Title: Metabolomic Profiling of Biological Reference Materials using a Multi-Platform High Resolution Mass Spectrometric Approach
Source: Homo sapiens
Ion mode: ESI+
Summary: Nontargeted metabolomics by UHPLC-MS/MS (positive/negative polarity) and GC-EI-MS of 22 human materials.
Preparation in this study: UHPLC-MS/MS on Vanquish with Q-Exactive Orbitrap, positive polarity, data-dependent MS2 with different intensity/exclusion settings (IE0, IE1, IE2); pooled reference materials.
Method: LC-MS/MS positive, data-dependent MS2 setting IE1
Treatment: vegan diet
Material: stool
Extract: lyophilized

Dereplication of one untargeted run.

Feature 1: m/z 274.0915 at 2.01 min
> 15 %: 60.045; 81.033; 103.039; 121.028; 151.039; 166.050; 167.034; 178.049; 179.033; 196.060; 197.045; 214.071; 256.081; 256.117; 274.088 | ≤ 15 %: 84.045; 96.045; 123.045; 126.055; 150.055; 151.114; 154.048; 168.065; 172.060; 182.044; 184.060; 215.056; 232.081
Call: Composition C11H16NO7+; not identified further.
Assigned peaks: 60.045 = C2H6NO+; 81.033 = C5H5O+; 84.045 = C4H6NO+; 96.045 = C5H6NO+; 103.039 = C4H7O3+; 121.028 = C7H5O2+; 123.045 = C7H7O2+; 126.055 = C6H8NO2+; 150.055 = C8H8NO2+; 151.039 = C8H7O3+; 166.050 = C8H8NO3+; 167.034 = C8H7O4+; 168.065 = C8H10NO3+; 172.060 = C7H10NO4+; 178.049 = C9H8NO3+ (C2H8O4 lost); 179.033 = C9H7O4+ (C2H9NO3 lost); 182.044 = C8H8NO4+ (C3H8O3 lost); 184.060 = C8H10NO4+ (C3H6O3 lost); 196.060 = C9H10NO4+ (C2H6O3 lost); 197.045 = C9H9O5+ (C2H7NO2 lost); 214.071 = C9H12NO5+ (C2H4O2 lost); 215.056 = C9H11O6+ (C2H5NO lost); 232.081 = C9H14NO6+ (C2H2O lost); 256.081 = C11H14NO6+ (H2O lost)

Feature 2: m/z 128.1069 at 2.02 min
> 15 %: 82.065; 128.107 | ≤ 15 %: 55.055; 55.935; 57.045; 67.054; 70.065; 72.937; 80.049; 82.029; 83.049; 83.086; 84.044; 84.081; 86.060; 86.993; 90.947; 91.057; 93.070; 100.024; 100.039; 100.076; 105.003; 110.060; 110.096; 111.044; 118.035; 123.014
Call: Composition C7H14NO+; not identified further.
Assigned peaks: 55.055 = C4H7+ (C3H7NO lost); 67.054 = C5H7+ (C2H7NO lost); 70.065 = C4H8N+ (C3H6O lost); 80.049 = C5H6N+ (C2H8O lost); 82.065 = C5H8N+ (C2H6O lost); 83.086 = C6H11+ (CH3NO lost); 84.081 = C5H10N+ (C2H4O lost); 86.060 = C4H8NO+ (C3H6 lost); 93.070 = C7H9+ (H2O + NH3 lost); 100.076 = C5H10NO+ (C2H4 lost); 110.096 = C7H12N+ (H2O lost); 128.107 = precursor

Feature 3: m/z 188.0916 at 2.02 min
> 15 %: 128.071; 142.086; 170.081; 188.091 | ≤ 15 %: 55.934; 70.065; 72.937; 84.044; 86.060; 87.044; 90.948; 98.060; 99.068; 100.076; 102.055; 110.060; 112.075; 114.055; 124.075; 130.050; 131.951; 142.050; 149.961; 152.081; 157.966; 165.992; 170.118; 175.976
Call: Composition C8H14NO4+; not identified further.
Assigned peaks: 98.060 = C5H8NO+ (C3H6O3 lost); 100.076 = C5H10NO+ (C3H4O3 lost); 110.060 = C6H8NO+ (C2H6O3 lost); 112.075 = C6H10NO+ (C2H4O3 lost); 124.075 = C7H10NO+ (CH2O2 + H2O lost); 128.071 = C6H10NO2+ (C2H4O2 lost); 142.050 = C6H8NO3+ (C2H6O lost); 142.086 = C7H12NO2+ (CH2O2 lost); 170.081 = C8H12NO3+ (H2O lost); 188.091 = precursor

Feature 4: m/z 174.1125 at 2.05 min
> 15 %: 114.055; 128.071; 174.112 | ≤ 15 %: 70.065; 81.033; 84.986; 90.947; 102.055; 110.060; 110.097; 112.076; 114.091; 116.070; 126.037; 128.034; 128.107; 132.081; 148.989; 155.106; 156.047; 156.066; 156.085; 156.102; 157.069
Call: Likely formula C8H15NO3 ([M+H]+, ion C8H16NO3+).
Assigned peaks: 70.065 = C4H8N+; 81.033 = C5H5O+ (C3H11NO2 lost); 102.055 = C4H8NO2+ (C4H8O lost); 110.060 = C6H8NO+ (C2H8O2 lost); 110.097 = C7H12N+ (CH2O2 + H2O lost); 112.076 = C6H10NO+ (C2H6O2 lost); 114.055 = C5H8NO2+ (C3H8O lost); 114.091 = C6H12NO+ (C2H4O2 lost); 116.070 = C5H10NO2+ (C3H6O lost); 128.071 = C6H10NO2+ (C2H6O lost); 128.107 = C7H14NO+ (CH2O2 lost); 156.102 = C8H14NO2+ (H2O lost); 174.112 = precursor

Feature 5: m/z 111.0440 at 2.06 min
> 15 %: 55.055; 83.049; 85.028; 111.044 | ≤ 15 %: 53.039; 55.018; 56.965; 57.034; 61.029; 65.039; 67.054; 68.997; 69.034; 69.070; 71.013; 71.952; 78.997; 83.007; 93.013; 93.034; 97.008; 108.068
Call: Composition C6H7O2+; not identified further.
Assigned peaks: 55.018 = C3H3O+ (C3H4O lost); 55.055 = C4H7+ (C2O2 lost); 57.034 = C3H5O+ (C3H2O lost); 65.039 = C5H5+ (CH2O2 lost); 67.054 = C5H7+ (CO2 lost); 69.034 = C4H5O+ (C2H2O lost); 71.013 = C3H3O2+ (C3H4 lost); 83.049 = C5H7O+ (CO lost); 85.028 = C4H5O2+ (C2H2 lost); 93.034 = C6H5O+ (H2O lost); 111.044 = precursor

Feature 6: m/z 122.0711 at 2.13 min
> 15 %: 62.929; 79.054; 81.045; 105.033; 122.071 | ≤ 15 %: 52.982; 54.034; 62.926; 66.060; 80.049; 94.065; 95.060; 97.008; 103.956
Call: Composition C6H8N3+; not identified further.
Assigned peaks: 80.049 = C5H6N+ (CH2N2 lost); 81.045 = C4H5N2+ (C2H3N lost); 95.060 = C5H7N2+ (HCN lost); 122.071 = precursor

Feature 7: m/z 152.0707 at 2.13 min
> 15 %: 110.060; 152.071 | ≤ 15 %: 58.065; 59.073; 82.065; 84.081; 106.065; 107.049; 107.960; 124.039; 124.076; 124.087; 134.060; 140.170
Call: Composition C8H10NO2+; not identified further.
Assigned peaks: 82.065 = C5H8N+ (C3H2O2 lost); 106.065 = C7H8N+ (CH2O2 lost); 107.049 = C7H7O+ (CH3NO lost); 110.060 = C6H8NO+ (C2H2O lost); 124.039 = C6H6NO2+ (C2H4 lost); 124.076 = C7H10NO+ (CO lost); 134.060 = C8H8NO+ (H2O lost); 152.071 = precursor

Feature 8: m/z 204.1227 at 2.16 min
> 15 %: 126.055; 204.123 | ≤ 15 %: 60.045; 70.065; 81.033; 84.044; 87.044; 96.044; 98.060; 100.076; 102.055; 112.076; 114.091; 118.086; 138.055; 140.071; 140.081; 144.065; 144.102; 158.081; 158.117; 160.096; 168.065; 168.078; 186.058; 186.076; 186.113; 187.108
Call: Composition C9H18NO4+; not identified further.
Assigned peaks: 60.045 = C2H6NO+; 70.065 = C4H8N+; 81.033 = C5H5O+; 84.044 = C4H6NO+; 87.044 = C4H7O2+; 96.044 = C5H6NO+; 98.060 = C5H8NO+; 100.076 = C5H10NO+; 102.055 = C4H8NO2+; 112.076 = C6H10NO+ (C3H8O3 lost); 114.091 = C6H12NO+ (C3H6O3 lost); 118.086 = C5H12NO2+ (C4H6O2 lost); 126.055 = C6H8NO2+ (C3H10O2 lost); 138.055 = C7H8NO2+ (C2H10O2 lost); 140.071 = C7H10NO2+ (C2H8O2 lost); 144.065 = C6H10NO3+ (C3H8O lost); 144.102 = C7H14NO2+ (C2H4O2 lost); 158.081 = C7H12NO3+ (C2H6O lost); 158.117 = C8H16NO2+ (CH2O2 lost); 160.096 = C7H14NO3+ (C2H4O lost); 186.113 = C9H16NO3+ (H2O lost); 204.123 = precursor

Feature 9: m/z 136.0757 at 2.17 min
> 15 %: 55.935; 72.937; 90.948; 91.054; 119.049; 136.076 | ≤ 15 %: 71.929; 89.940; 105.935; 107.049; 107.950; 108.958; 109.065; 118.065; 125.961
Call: Composition C8H10NO+; not identified further.
Assigned peaks: 91.054 = C7H7+ (CH3NO lost); 118.065 = C8H8N+ (H2O lost); 119.049 = C8H7O+ (NH3 lost); 136.076 = precursor

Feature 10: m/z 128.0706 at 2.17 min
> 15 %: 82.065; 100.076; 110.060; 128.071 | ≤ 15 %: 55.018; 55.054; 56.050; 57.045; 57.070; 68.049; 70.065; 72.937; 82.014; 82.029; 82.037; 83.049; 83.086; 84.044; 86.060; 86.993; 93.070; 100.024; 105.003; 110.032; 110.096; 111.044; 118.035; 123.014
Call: Composition C6H10NO2+; not identified further.
Assigned peaks: 55.018 = C3H3O+ (C3H7NO lost); 55.054 = C4H7+ (C2H3NO2 lost); 56.050 = C3H6N+ (C3H4O2 lost); 68.049 = C4H6N+ (C2H4O2 lost); 70.065 = C4H8N+ (C2H2O2 lost); 82.029 = C4H4NO+ (C2H6O lost); 82.065 = C5H8N+ (CH2O2 lost); 83.049 = C5H7O+ (CH3NO lost); 84.044 = C4H6NO+ (C2H4O lost); 86.060 = C4H8NO+ (C2H2O lost); 100.076 = C5H10NO+ (CO lost); 110.060 = C6H8NO+ (H2O lost); 111.044 = C6H7O2+ (NH3 lost); 128.071 = precursor

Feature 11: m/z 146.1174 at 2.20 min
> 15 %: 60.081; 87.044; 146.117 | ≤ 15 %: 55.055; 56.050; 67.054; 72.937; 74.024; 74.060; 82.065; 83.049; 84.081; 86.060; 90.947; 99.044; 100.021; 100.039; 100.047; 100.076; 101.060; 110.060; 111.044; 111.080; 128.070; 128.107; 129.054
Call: Composition C7H16NO2+; not identified further.
Assigned peaks: 60.081 = C3H10N+ (C4H6O2 lost); 67.054 = C5H7+ (C2H9NO2 lost); 82.065 = C5H8N+ (C2H8O2 lost); 83.049 = C5H7O+ (C2H9NO lost); 86.060 = C4H8NO+ (C3H8O lost); 87.044 = C4H7O2+ (C3H9N lost); 100.076 = C5H10NO+ (C2H6O lost); 101.060 = C5H9O2+ (C2H7N lost); 128.107 = C7H14NO+ (H2O lost); 146.117 = precursor
Candidates for C7H16NO2 [M]+, with the chance of each: Acetylcholine, CC(=O)OCC[N+](C)(C)C: 0.39; Deoxycarnitine, C[N+](C)(C)CCCC(=O)O: 0.13; not listed: 0.48

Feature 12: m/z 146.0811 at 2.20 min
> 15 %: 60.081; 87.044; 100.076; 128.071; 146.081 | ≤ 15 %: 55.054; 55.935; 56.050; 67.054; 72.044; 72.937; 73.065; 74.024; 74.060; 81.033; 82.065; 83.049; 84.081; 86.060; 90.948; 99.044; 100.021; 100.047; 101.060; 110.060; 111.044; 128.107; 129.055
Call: Composition C6H12NO3+; not identified further.
Assigned peaks: 60.081 = C3H10N+ (C3H2O3 lost); 67.054 = C5H7+ (CH5NO3 lost); 74.060 = C3H8NO+ (C3H4O2 lost); 82.065 = C5H8N+ (CH2O2 + H2O lost); 83.049 = C5H7O+ (CH5NO2 lost); 86.060 = C4H8NO+ (C2H4O2 lost); 87.044 = C4H7O2+ (C2H5NO lost); 99.044 = C5H7O2+ (CH5NO lost); 100.076 = C5H10NO+ (CH2O2 lost); 101.060 = C5H9O2+ (CH3NO lost); 110.060 = C6H8NO+ (2 H2O lost); 111.044 = C6H7O2+ (H2O + NH3 lost); 128.071 = C6H10NO2+ (H2O lost); 129.055 = C6H9O3+ (NH3 lost); 146.081 = precursor

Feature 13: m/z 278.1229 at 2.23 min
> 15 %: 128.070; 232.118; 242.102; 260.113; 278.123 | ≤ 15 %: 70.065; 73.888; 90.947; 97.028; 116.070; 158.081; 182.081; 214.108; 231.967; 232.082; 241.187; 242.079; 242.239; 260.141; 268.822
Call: Likely formula C11H19NO7 ([M+H]+, ion C11H20NO7+).
Assigned peaks: 116.070 = C5H10NO2+; 128.070 = C6H10NO2+; 158.081 = C7H12NO3+; 182.081 = C9H12NO3+ (C2H8O4 lost); 214.108 = C10H16NO4+ (CH2O2 + H2O lost); 232.118 = C10H18NO5+ (CH2O2 lost); 242.102 = C11H16NO5+ (2 H2O lost); 260.113 = C11H18NO6+ (H2O lost); 278.123 = precursor
Candidates for C11H19NO7 [M+H]+, with the chance of each: N-(1-Deoxy-1-fructosyl)proline, O=C(O)C1CCCN1CC1(O)OC(CO)C(O)C1O: 0.27; O=C(O)C1CCCN1CC1(O)OCC(O)C(O)C1O: 0.16; O=C(OCC1OC(O)C(O)C(O)C1O)C1CCCN1: 0.04; O=CC(O)C(O)C(O)C(O)CN1CCCC1C(=O)O (in silico): 0.04; not listed: 0.49

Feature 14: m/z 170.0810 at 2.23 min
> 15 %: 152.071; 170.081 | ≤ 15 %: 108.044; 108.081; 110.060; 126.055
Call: Composition C8H12NO3+; not identified further.
Assigned peaks: 108.044 = C6H6NO+ (C2H6O2 lost); 108.081 = C7H10N+ (CH2O3 lost); 126.055 = C6H8NO2+ (C2H4O lost); 152.071 = C8H10NO2+ (H2O lost); 170.081 = precursor

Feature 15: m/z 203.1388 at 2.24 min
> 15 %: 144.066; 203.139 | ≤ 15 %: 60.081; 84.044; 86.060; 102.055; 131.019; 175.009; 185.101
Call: Composition C9H19N2O3+; not identified further.
Assigned peaks: 60.081 = C3H10N+; 84.044 = C4H6NO+; 144.066 = C6H10NO3+ (C3H9N lost); 203.139 = precursor

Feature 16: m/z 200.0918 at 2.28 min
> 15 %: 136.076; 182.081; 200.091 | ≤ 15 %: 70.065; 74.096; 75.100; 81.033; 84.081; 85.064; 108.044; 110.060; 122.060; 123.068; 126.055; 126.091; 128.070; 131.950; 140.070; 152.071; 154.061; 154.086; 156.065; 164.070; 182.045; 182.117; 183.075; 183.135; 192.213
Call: Composition C9H14NO4+; not identified further.
Assigned peaks: 84.081 = C5H10N+; 108.044 = C6H6NO+ (C3H8O3 lost); 126.055 = C6H8NO2+ (C3H6O2 lost); 128.070 = C6H10NO2+ (C3H4O2 lost); 136.076 = C8H10NO+ (CH2O2 + H2O lost); 140.070 = C7H10NO2+ (C2H4O2 lost); 152.071 = C8H10NO2+ (CH4O2 lost); 154.086 = C8H12NO2+ (CH2O2 lost); 156.065 = C7H10NO3+ (C2H4O lost); 164.070 = C9H10NO2+ (2 H2O lost); 182.081 = C9H12NO3+ (H2O lost); 200.091 = precursor

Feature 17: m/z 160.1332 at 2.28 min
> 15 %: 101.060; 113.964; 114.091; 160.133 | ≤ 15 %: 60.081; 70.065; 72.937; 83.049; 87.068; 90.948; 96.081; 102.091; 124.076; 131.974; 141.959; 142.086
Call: Composition C8H18NO2+; not identified further.
Assigned peaks: 60.081 = C3H10N+; 70.065 = C4H8N+ (C4H10O2 lost); 96.081 = C6H10N+ (C2H8O2 lost); 101.060 = C5H9O2+ (C3H9N lost); 114.091 = C6H12NO+ (C2H6O lost); 160.133 = precursor

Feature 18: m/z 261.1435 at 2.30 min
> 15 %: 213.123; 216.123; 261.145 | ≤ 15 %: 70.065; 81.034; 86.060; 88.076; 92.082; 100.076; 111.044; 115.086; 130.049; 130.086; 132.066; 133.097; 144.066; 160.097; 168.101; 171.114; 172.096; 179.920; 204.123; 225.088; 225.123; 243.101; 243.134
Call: Composition C11H21N2O5+; not identified further.
Assigned peaks: 70.065 = C4H8N+; 81.034 = C5H5O+; 86.060 = C4H8NO+; 88.076 = C4H10NO+; 100.076 = C5H10NO+; 111.044 = C6H7O2+; 115.086 = C5H11N2O+; 130.049 = C5H8NO3+; 130.086 = C6H12NO2+; 132.066 = C5H10NO3+; 133.097 = C5H13N2O2+; 144.066 = C6H10NO3+; 160.097 = C7H14NO3+; 168.101 = C9H14NO2+ (C2H7NO3 lost); 172.096 = C8H14NO3+ (C3H7NO2 lost); 204.123 = C9H18NO4+ (C2H3NO lost); 213.123 = C10H17N2O3+ (CH4O2 lost); 216.123 = C10H18NO4+ (CH3NO lost); 225.123 = C11H17N2O3+ (2 H2O lost); 243.134 = C11H19N2O4+ (H2O lost); 261.145 = precursor

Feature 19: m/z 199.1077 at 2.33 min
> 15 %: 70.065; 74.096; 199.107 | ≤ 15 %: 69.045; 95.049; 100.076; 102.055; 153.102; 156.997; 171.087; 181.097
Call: Composition C9H15N2O3+; not identified further. Class: Carboxylic acids and derivatives.
Assigned peaks: 69.045 = C3H5N2+; 70.065 = C4H8N+; 74.096 = C4H12N+; 100.076 = C5H10NO+ (C4H5NO2 lost); 102.055 = C4H8NO2+ (C5H7NO lost); 199.107 = precursor

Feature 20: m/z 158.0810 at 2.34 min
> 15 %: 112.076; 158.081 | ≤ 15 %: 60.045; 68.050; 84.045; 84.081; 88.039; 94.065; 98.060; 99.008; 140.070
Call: Composition C7H12NO3+; not identified further.
Assigned peaks: 68.050 = C4H6N+ (C3H6O3 lost); 88.039 = C3H6NO2+ (C4H6O lost); 94.065 = C6H8N+ (CH2O2 + H2O lost); 98.060 = C5H8NO+ (C2H4O2 lost); 112.076 = C6H10NO+ (CH2O2 lost); 140.070 = C7H10NO2+ (H2O lost); 158.081 = precursor

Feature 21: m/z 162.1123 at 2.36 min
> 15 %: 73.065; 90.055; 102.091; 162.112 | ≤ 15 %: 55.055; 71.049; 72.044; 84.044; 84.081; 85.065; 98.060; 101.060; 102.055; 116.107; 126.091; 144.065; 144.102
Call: Composition C7H16NO3+; not identified further. Class: Carboxylic acids and derivatives.
Assigned peaks: 55.055 = C4H7+; 72.044 = C3H6NO+ (C4H10O2 lost); 73.065 = C4H9O+ (C3H7NO2 lost); 84.081 = C5H10N+ (C2H6O3 lost); 85.065 = C5H9O+ (C2H7NO2 lost); 90.055 = C3H8NO2+ (C4H8O lost); 102.091 = C5H12NO+ (C2H4O2 lost); 116.107 = C6H14NO+ (CH2O2 lost); 144.102 = C7H14NO2+ (H2O lost); 162.112 = precursor

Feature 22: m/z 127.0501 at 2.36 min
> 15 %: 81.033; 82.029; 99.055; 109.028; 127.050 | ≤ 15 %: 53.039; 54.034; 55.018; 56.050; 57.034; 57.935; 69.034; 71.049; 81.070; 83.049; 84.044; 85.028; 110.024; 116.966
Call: Composition C5H7N2O2+; not identified further. Possibly formed in the source.
Assigned peaks: 53.039 = C4H5+ (CH2N2O2 lost); 54.034 = C3H4N+ (C2H3NO2 lost); 55.018 = C3H3O+ (C2H4N2O lost); 56.050 = C3H6N+ (C2HNO2 lost); 69.034 = C4H5O+ (CH2N2O lost); 71.049 = C4H7O+ (CN2O lost); 82.029 = C4H4NO+ (CH3NO lost); 84.044 = C4H6NO+ (HNCO lost); 99.055 = C4H7N2O+ (CO lost); 110.024 = C5H4NO2+ (NH3 lost); 127.050 = precursor
